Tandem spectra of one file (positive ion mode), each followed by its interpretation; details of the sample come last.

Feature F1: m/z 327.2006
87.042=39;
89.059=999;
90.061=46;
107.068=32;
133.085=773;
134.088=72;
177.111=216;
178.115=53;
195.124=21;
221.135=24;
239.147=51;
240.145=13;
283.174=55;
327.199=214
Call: Composition C14H31O8+; not identified further. Class: Organooxygen compounds. Confidence 1.00. RT 2.4 min.
Peaks:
  327.199 = C14H31O8+ precursor
  283.174 = C12H27O7+ (C2H4O lost)
  239.147 = C10H23O6+ (C4H8O2 lost)
  177.111 = C8H17O4+
  133.085 = C6H13O3+
  89.059 = C4H9O2+

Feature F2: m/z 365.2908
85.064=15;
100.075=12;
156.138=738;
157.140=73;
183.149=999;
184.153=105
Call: Composition C20H37N4O2+; not identified further. Confidence 0.97. RT 2.7 min.
Peaks:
  183.149 = C10H19N2O+
  156.138 = C9H18NO+

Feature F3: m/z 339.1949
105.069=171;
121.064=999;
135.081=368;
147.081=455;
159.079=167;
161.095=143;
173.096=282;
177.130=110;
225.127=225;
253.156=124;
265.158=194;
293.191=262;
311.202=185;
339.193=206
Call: Composition C22H27O3+; not identified further. Another ion of the same compound would help confirm this. Confidence 0.94. RT 3.2 min.
Peaks:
  339.193 = C22H27O3+ precursor
  265.158 = C19H21O+ (C3H6O2 lost)
  225.127 = C16H17O+
  161.095 = C11H13O+
  159.079 = C11H11O+
  121.064 = C8H9O+
  105.069 = C8H9+

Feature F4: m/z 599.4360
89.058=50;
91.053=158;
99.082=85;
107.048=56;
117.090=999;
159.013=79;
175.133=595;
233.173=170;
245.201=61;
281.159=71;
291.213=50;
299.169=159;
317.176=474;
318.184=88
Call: [M+H]+ of C30H62O11: PPG (10), CC(O)COC(C)COC(C)COC(C)COC(C)COC(C)COC(C)COC(C)COC(C)COC(C)CO, or an isomer much like it. Class: Organooxygen compounds. Confidence 0.91. RT 3.7 min.
Peaks:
  299.169 = C12H27O8+
  281.159 = C12H25O7+
  233.173 = C12H25O4+
  159.013 = C2H7O8+
  117.090 = C6H13O2+
  107.048 = C7H7O+
  91.053 = C7H7+
Ranked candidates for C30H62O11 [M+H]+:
  PPG (10), CC(O)COC(C)COC(C)COC(C)COC(C)COC(C)COC(C)COC(C)COC(C)COC(C)CO: 47%
  CC(O)COC(C)COC(C)COC(C)COC(C)COCC(C)OCC(C)OCC(C)OCC(C)OCC(C)O: 4%
  none of these: 49%

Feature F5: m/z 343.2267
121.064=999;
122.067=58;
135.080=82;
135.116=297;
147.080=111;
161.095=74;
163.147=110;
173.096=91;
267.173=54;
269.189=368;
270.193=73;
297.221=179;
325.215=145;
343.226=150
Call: Likely formula C22H30O3 ([M+H]+, ion C22H31O3+). Class: Steroids and steroid derivatives. Confidence 0.98. RT 3.8 min.
Peaks:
  343.226 = C22H31O3+ precursor
  325.215 = C22H29O2+ (H2O lost)
  297.221 = C21H29O+ (CH2O2 lost)
  269.189 = C19H25O+ (C3H6O2 lost)
  267.173 = C19H23O+ (C3H8O2 lost)
  173.096 = C12H13O+
  163.147 = C12H19+
  161.095 = C11H13O+
  147.080 = C10H11O+
  135.116 = C10H15+
  135.080 = C9H11O+
  121.064 = C8H9O+
Ranked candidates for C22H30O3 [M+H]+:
  3-oxo-23,24-bisnorchola-1,4-dien-22-oate, CC(C(=O)O)C1CCC2C3CCC4=CC(=O)C=CC4(C)C3CCC12C: 34%
  none of these: 66%

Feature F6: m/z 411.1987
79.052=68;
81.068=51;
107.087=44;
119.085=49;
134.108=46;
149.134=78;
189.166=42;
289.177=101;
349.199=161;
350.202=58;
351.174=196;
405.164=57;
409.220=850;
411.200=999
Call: No annotation. RT 3.9 min.

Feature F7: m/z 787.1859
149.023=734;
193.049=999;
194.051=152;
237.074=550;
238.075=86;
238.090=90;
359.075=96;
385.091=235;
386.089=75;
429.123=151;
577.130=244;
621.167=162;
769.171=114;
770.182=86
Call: Likely formula C40H34O17 ([M+H]+, ion C40H35O17+). Class: Carboxylic acids and derivatives. Confidence 0.90. RT 4.5 min.
Peaks:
  769.171 = C40H33O16+ (H2O lost)
  577.130 = C30H25O12+
  359.075 = C18H15O8+
  237.074 = C12H13O5+
  193.049 = C10H9O4+
  149.023 = C8H5O3+
Ranked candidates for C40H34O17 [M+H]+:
  O=C(O)c1ccc(C(=O)OCCOC(=O)c2ccc(C(=O)OCCOC(=O)c3ccc(C(=O)OCCOC(=O)c4ccc(C(=O)OCCO)cc4)cc3)cc2)cc1: 21%
  none of these: 79%

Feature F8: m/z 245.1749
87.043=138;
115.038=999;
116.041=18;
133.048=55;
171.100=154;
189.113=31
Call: Likely formula C13H24O4 ([M+H]+, ion C13H25O4+). Class: Fatty Acyls. Confidence 0.99. RT 4.6 min.
Peaks:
  171.100 = C9H15O3+ (C4H10O lost)
  133.048 = C5H9O4+
  115.038 = C5H7O3+
  87.043 = C4H7O2+
Ranked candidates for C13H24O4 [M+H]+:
  dibutyl pentanedioate, CCCCOC(=O)CCCC(=O)OCCCC: 11%
  bis(2-methylpropyl) pentanedioate, CC(C)COC(=O)CCCC(=O)OCC(C)C: 9%
  dibutyl 2-methylbutanedioate, CCCCOC(=O)CC(C)C(=O)OCCCC: 6%
  none of these: 74%

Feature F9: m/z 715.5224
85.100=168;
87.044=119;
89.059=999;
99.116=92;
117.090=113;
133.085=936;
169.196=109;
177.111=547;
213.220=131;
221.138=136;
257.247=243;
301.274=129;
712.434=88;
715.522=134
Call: Likely formula C36H74O13 ([M+H]+, ion C36H75O13+). Class: Organooxygen compounds. Confidence 0.94. RT 5.4 min.
Peaks:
  715.522 = C36H75O13+ precursor
  213.220 = C14H29O+
  177.111 = C8H17O4+
  133.085 = C6H13O3+
  117.090 = C6H13O2+
  99.116 = C7H15+
  89.059 = C4H9O2+
  87.044 = C4H7O2+
  85.100 = C6H13+
Ranked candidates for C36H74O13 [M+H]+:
  CCCCCCCCCCCCOCCOCCOCCOCCOCCOCCOCCOCCOCCOCCOCCOCCO: 30%
  none of these: 70%

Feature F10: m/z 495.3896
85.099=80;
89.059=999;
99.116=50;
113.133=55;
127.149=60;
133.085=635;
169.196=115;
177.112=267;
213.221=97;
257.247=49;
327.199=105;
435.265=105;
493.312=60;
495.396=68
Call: Likely formula C26H54O8 ([M+H]+, ion C26H55O8+). Confidence 0.96. RT 5.4 min.
Peaks:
  327.199 = C14H31O8+
  177.112 = C8H17O4+
  133.085 = C6H13O3+
  99.116 = C7H15+
  89.059 = C4H9O2+
Ranked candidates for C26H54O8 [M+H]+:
  Dodecylheptaglycol, CCCCCCCCCCCCOCCOCCOCCOCCOCCOCCOCCO: 49%
  none of these: 51%

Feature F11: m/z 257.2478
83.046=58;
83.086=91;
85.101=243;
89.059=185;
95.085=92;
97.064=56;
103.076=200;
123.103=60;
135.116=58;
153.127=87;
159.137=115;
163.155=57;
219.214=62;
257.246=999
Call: Composition C16H33O2+; not identified further. Class: Fatty Acyls. Confidence 0.99. RT 6.7 min.
Peaks:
  257.246 = C16H33O2+ precursor
  159.137 = C9H19O2+ (C7H14 lost)
  135.116 = C10H15+
  103.076 = C5H11O2+
  97.064 = C6H9O+
  95.085 = C7H11+
  85.101 = C6H13+
  83.086 = C6H11+
Ranked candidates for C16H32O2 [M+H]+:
  Methyl pentadecanoate, CCCCCCCCCCCCCCC(=O)OC: 10%
  none of these: 90%

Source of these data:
Organism: Homo sapiens
Acquired on: maXis
Extract: 90% ethanol
Material: feces (swab extract)
Method: RP C18 LC-MS/MS positive, maXis qTOF
Dataset: AMG 500 antibiotics 09222016
